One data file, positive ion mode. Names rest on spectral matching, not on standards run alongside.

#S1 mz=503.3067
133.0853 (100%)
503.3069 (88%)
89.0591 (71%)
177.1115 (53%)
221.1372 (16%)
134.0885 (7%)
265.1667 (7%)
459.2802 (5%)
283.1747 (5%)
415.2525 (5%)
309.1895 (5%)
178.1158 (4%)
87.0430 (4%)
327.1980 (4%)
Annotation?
[M+H]+ of undecaethylene glycol (C22H46O12); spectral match. OCCOCCOCCOCCOCCOCCOCCOCCOCCOCCOCCO A positional isomer or stereoisomer could give the same spectrum. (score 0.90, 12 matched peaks). Eluted at 2.8 min.
Peak assignments: 503.3069 C22H47O12+ precursor | 283.1747 C12H27O7+ | 221.1372 C10H21O5+ | 133.0853 C6H13O3+ | 89.0591 C4H9O2+ | 87.0430 C4H7O2+

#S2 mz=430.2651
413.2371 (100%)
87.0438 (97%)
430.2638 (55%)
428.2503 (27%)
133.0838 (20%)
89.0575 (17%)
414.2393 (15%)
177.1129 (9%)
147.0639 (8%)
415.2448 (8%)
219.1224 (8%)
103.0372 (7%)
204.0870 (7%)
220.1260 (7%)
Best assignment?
Ion C18H40NO10+, likely [M+NH4]+ of C18H36O10; structure open. Eluted at 2.9 min.
Peak assignments: 430.2638 C18H40NO10+ precursor | 413.2371 C18H37O10+ (loss of NH3) | 219.1224 C10H19O5+ | 204.0870 C8H14NO5+ | 147.0639 C6H11O4+ | 87.0438 C4H7O2+
Ranked candidates for C18H36O10 [M+NH4]+: CC(=O)OCCOCCOCCOCCOCCOCCOCCOCCO (in silico) (0.20) | none of these (0.80)

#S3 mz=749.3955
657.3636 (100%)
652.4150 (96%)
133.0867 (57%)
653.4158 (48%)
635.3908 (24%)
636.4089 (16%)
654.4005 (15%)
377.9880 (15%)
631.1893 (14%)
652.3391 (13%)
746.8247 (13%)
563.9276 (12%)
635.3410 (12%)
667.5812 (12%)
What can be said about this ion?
Unassigned. Eluted at 2.9 min.

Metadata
Organism or sample type: Homo sapiens
MS platform: maXis impact HD
Extract: 90% ethanol-water
Method: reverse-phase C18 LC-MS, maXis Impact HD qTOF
Material: stool (fecal swab)
Dataset: American Gut Phase 1 - Metabolomics
